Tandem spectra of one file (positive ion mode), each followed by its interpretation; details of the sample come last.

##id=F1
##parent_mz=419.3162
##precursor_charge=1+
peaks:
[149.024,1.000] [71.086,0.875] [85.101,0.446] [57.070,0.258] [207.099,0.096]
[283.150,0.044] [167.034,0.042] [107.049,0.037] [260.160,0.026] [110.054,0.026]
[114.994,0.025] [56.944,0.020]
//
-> Level 4: C26H43O4+.
Peak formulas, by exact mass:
167.034 C8H7O4+
149.024 C8H5O3+
85.101 C6H13+
71.086 C5H11+
57.070 C4H9+

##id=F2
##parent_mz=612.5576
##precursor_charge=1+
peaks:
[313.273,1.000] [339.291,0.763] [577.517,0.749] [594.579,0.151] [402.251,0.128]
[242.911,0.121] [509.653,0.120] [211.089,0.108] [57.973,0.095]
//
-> Fragments are those of a diacylglycerol. Mass fits DG 16:0_18:1, C37H70O5, as [M+NH4]+.

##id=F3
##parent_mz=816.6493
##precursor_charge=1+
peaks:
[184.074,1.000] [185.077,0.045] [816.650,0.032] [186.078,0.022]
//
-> C46H91NO8P+; most likely C46H90NO8P as [M+H]+. No structure assigned. (p = 1.00).
Peak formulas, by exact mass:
816.650 C46H91NO8P+ precursor
184.074 C5H15NO4P+

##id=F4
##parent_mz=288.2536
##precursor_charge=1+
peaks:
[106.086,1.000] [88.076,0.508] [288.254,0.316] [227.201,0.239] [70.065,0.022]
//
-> [M+H]+ of Lauryl diethanolamide (C16H33NO3); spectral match. CCCCCCCCCCCC(=O)N(CCO)CCO Chain, branch and double-bond positions are not determined. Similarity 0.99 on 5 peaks.
Peak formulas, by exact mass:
288.254 C16H34NO3+ precursor
227.201 C14H27O2+
106.086 C4H12NO2+
88.076 C4H10NO+
70.065 C4H8N+

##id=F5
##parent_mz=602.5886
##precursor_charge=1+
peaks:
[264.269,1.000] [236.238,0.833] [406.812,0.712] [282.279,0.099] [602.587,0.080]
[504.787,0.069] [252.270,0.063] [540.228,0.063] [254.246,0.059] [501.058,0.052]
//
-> Lipid: Cer 40:2;O2 (C40H77NO3, [M+H-H2O]+).
Peak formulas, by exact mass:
602.587 C40H76NO2+ precursor
282.279 C18H36NO+
264.269 C18H34N+
252.270 C17H34N+
236.238 C16H30N+

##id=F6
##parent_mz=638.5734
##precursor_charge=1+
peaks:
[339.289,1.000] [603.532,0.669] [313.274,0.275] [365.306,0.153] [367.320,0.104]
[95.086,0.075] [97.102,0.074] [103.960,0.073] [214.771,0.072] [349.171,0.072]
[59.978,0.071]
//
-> Level 3: DG 18:1_18:1 | C39H72O5 | [M+NH4]+.
Peak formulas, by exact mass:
367.320 C23H43O3+
365.306 C23H41O3+
339.289 C21H39O3+
313.274 C19H37O3+
97.102 C7H13+
95.086 C7H11+

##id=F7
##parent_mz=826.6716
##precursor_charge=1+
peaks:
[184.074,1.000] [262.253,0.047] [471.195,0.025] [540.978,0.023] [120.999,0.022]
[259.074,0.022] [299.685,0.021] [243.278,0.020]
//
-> ether phosphatidylcholine; PC O-40:3; C48H92NO7P; [M+H]+.
Peak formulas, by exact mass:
262.253 C18H32N+
184.074 C5H15NO4P+

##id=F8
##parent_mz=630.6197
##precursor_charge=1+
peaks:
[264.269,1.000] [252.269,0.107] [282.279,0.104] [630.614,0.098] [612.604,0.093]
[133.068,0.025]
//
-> Fragments are those of a ceramide. Mass fits Cer 18:1;O2/24:1, C42H81NO3, as [M+H-H2O]+. Double-bond positions are not determined.
Peak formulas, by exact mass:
630.614 C42H80NO2+ precursor
282.279 C18H36NO+
264.269 C18H34N+
252.269 C17H34N+

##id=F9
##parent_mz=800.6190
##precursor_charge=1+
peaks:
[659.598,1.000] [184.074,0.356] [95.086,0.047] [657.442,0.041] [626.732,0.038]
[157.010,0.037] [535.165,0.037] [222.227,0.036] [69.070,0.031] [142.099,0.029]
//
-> The ion is C45H87NO8P+. (p = 1.00).
Peak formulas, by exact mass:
659.598 C43H79O4+
184.074 C5H15NO4P+
95.086 C7H11+

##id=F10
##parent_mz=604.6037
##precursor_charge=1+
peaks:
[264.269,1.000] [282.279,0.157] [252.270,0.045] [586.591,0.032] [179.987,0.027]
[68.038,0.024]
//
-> The ion is C40H78NO2+. Class: Sphingolipids. (p = 1.00).
Peak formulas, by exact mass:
282.279 C18H36NO+
264.269 C18H34N+

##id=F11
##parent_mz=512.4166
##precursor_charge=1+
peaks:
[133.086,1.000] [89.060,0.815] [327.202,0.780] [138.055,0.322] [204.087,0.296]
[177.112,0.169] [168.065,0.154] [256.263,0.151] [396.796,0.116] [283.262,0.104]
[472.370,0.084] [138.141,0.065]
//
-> The ion is C26H58NO8+. (p = 0.99).
Peak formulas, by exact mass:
327.202 C14H31O8+
256.263 C16H34NO+
204.087 C8H14NO5+
177.112 C8H17O4+
168.065 C8H10NO3+
133.086 C6H13O3+
89.060 C4H9O2+

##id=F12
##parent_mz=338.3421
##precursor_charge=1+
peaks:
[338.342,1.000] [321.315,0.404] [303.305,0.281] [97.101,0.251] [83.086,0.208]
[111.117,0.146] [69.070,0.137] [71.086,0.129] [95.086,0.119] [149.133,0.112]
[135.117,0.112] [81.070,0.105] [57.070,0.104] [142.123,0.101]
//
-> Lipid FA 22:1 amide (C22H43NO, [M+H]+), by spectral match.
Peak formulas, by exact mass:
338.342 C22H44NO+ precursor
321.315 C22H41O+
303.305 C22H39+
149.133 C11H17+
142.123 C8H16NO+
135.117 C10H15+
111.117 C8H15+
97.101 C7H13+
95.086 C7H11+
83.086 C6H11+
81.070 C6H9+
71.086 C5H11+
69.070 C5H9+
57.070 C4H9+

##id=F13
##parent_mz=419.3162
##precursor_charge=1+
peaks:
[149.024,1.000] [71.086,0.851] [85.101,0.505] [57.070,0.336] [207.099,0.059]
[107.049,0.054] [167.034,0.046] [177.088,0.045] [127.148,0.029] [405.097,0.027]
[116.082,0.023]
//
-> Best formula C26H42O4 as [M+H]+; not identified further.
Peak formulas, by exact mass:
167.034 C8H7O4+
149.024 C8H5O3+
107.049 C7H7O+
85.101 C6H13+
71.086 C5H11+
57.070 C4H9+

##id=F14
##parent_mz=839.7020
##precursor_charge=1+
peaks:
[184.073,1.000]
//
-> sphingomyelin; SM 44:3;O2; C49H95N2O6P; [M+H]+.
Peak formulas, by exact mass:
184.073 C5H15NO4P+

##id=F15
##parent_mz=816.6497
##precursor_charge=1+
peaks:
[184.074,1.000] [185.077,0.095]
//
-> C46H91NO8P+; most likely C46H90NO8P as [M+H]+. No structure assigned. (p = 1.00).
Peak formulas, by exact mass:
184.074 C5H15NO4P+

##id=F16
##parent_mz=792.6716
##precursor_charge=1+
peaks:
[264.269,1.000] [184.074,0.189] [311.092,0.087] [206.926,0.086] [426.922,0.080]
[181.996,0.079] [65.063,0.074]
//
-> The ion is C48H90NO7+. (p = 0.91).
Peak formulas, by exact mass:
264.269 C18H34N+
184.074 C9H12O4+•

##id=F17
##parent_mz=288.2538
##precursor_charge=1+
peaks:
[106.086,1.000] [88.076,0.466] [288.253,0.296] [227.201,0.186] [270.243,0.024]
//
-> [M+H]+ of C16H33NO3: Lauryl diethanolamide, CCCCCCCCCCCC(=O)N(CCO)CCO, or an isomer much like it. Class: Fatty Acyls. (p = 0.99).
Peak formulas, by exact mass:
288.253 C16H34NO3+ precursor
227.201 C14H27O2+
106.086 C4H12NO2+
88.076 C4H10NO+
Structure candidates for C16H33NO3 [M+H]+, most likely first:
Lauryl diethanolamide, CCCCCCCCCCCC(=O)N(CCO)CCO 16%
none of these 84%

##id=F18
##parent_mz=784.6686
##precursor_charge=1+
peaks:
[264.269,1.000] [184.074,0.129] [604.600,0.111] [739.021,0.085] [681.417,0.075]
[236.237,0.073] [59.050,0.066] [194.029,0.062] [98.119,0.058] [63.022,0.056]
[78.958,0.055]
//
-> Level 3: HexCer 18:1;O2/22:0 | C46H89NO8 | [M+H]+.
Peak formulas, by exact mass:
264.269 C18H34N+
236.237 C16H30N+
194.029 C5H8NO7+
63.022 C5H3+
59.050 C3H7O+

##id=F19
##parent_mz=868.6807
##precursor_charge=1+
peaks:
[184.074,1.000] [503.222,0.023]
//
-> PC 42:3, C50H94NO8P, [M+H]+; phosphatidylcholine by its class-specific fragments.
Peak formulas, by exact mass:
184.074 C5H15NO4P+

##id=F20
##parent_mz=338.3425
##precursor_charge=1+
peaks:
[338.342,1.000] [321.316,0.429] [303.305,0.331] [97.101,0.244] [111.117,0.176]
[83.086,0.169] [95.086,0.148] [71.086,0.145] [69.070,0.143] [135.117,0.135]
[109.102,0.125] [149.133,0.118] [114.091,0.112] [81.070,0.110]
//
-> FA 22:1 amide, C22H43NO, [M+H]+ (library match).
Peak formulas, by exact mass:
338.342 C22H44NO+ precursor
321.316 C22H41O+
303.305 C22H39+
149.133 C11H17+
135.117 C10H15+
114.091 C6H12NO+
111.117 C8H15+
109.102 C8H13+
97.101 C7H13+
95.086 C7H11+
83.086 C6H11+
81.070 C6H9+
71.086 C5H11+
69.070 C5H9+

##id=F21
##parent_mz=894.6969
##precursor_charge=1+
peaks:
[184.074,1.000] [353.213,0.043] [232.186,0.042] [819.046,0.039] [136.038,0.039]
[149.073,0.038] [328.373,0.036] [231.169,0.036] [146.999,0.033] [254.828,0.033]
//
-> Lipid: PC 44:4 (C52H96NO8P, [M+H]+). Sum composition; the individual chains are not resolved.
Peak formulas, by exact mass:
353.213 C23H29O3+
184.074 C5H15NO4P+

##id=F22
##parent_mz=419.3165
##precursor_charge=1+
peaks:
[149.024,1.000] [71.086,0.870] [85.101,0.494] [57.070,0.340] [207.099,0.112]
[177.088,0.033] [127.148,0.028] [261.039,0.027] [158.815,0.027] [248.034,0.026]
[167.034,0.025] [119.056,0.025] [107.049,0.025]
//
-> Precursor ion composition C26H43O4+; no structure assigned.
Peak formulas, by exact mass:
149.024 C8H5O3+
85.101 C6H13+
71.086 C5H11+
57.070 C4H9+

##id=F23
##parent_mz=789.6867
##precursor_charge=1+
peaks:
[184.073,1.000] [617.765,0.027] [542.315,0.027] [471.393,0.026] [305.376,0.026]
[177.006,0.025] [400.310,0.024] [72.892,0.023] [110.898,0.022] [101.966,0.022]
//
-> SM 40:0;O2, C45H93N2O6P, [M+H]+; sphingomyelin by its class-specific fragments.
Peak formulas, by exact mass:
184.073 C5H15NO4P+

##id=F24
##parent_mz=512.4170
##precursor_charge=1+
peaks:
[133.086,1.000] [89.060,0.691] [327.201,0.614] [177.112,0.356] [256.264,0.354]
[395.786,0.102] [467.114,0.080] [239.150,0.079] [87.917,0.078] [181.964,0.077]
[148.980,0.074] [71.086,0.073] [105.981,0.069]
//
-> The ion is C26H58NO8+. Class: Organooxygen compounds. (p = 0.99).
Peak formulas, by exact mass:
327.201 C14H31O8+
256.264 C16H34NO+
239.150 C10H23O6+
177.112 C8H17O4+
133.086 C6H13O3+
89.060 C4H9O2+
71.086 C5H11+

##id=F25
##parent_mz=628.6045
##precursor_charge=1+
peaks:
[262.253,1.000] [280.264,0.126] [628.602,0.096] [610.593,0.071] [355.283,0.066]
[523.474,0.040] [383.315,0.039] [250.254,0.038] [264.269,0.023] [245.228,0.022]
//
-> The ion is C42H78NO2+. (p = 1.00).
Peak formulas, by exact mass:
628.602 C42H78NO2+ precursor
610.593 C42H76NO+
280.264 C18H34NO+
262.253 C18H32N+

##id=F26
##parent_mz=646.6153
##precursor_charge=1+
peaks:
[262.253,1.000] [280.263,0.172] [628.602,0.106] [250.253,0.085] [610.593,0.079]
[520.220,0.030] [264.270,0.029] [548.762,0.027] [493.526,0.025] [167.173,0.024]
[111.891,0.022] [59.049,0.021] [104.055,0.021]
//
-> C42H80NO3+; most likely C42H79NO3 as [M+H]+. No structure assigned. (p = 0.97).
Peak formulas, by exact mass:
628.602 C42H78NO2+
610.593 C42H76NO+
280.263 C18H34NO+
262.253 C18H32N+
250.253 C17H32N+

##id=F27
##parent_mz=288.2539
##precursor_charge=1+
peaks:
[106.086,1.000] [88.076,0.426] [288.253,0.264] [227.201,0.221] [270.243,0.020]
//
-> [M+H]+ of C16H33NO3: Lauryl diethanolamide, CCCCCCCCCCCC(=O)N(CCO)CCO, or an isomer much like it. Class: Fatty Acyls. (p = 0.99).
Peak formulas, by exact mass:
288.253 C16H34NO3+ precursor
227.201 C14H27O2+
106.086 C4H12NO2+
88.076 C4H10NO+
Structure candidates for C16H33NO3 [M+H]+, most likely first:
Lauryl diethanolamide, CCCCCCCCCCCC(=O)N(CCO)CCO 16%
none of these 84%

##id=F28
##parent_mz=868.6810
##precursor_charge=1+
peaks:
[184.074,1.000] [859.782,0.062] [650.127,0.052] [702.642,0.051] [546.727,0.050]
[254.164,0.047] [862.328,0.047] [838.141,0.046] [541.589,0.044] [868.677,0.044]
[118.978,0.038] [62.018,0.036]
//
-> phosphatidylcholine; PC 42:3; C50H94NO8P; [M+H]+.
Peak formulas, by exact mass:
868.677 C50H95NO8P+ precursor
702.642 C45H84NO4+
184.074 C5H15NO4P+

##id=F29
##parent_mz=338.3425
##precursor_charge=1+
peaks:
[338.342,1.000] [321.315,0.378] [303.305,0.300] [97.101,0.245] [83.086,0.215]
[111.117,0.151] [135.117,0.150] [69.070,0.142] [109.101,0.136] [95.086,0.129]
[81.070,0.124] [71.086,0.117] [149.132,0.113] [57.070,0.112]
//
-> FA 22:1 amide, C22H43NO, [M+H]+ (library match).
Peak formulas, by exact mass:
338.342 C22H44NO+ precursor
321.315 C22H41O+
303.305 C22H39+
149.132 C11H17+
135.117 C10H15+
111.117 C8H15+
109.101 C8H13+
97.101 C7H13+
95.086 C7H11+
83.086 C6H11+
81.070 C6H9+
71.086 C5H11+
69.070 C5H9+
57.070 C4H9+

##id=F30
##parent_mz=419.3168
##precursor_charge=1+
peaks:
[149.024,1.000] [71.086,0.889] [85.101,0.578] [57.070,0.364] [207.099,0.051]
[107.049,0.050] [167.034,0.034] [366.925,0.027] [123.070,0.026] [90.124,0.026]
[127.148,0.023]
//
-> C26H43O4+ fits the precursor and fragments; [M+H]+ of C26H42O4. Structure not assigned.
Peak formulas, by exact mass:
149.024 C8H5O3+
107.049 C7H7O+
85.101 C6H13+
71.086 C5H11+
57.070 C4H9+

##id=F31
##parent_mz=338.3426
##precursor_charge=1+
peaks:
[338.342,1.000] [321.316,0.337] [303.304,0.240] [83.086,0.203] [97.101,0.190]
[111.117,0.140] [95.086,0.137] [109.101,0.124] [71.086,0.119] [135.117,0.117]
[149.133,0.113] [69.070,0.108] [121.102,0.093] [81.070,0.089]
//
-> Lipid FA 22:1 amide (C22H43NO, [M+H]+), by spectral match.
Peak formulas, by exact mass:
338.342 C22H44NO+ precursor
321.316 C22H41O+
303.304 C22H39+
149.133 C11H17+
135.117 C10H15+
121.102 C9H13+
111.117 C8H15+
109.101 C8H13+
97.101 C7H13+
95.086 C7H11+
83.086 C6H11+
81.070 C6H9+
71.086 C5H11+
69.070 C5H9+

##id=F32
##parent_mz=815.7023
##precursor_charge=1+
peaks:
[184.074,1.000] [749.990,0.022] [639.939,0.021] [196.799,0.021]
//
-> sphingomyelin; SM 42:1;O2; C47H95N2O6P; [M+H]+.
Peak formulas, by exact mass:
184.074 C5H15NO4P+

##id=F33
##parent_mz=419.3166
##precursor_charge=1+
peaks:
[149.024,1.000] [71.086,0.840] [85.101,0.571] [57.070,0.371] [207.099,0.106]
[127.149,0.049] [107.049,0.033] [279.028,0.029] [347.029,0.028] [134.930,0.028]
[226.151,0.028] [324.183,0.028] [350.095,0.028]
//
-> Formula only (level 4): ion C26H43O4+; adduct uncertain.
Peak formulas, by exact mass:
149.024 C8H5O3+
127.149 C9H19+
85.101 C6H13+
71.086 C5H11+
57.070 C4H9+

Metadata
Source: Homo sapiens
Mass spectrometer: Thermo Q Exactive Orbitrap
Preparation in this study: Monophasic extraction from cell plates with butanol-methanol 1:1; reversed-phase Acquity CSH C18 (100 x 2.1 mm, 1.7 um) LC, Thermo Q Exactive Orbitrap, positive mode.
Material: prostate cancer cells
Genotype: THEM6 knockout 2 (CRISPR)
Extract: butanol-methanol 1:1
Strain: 22Rv1
Sample: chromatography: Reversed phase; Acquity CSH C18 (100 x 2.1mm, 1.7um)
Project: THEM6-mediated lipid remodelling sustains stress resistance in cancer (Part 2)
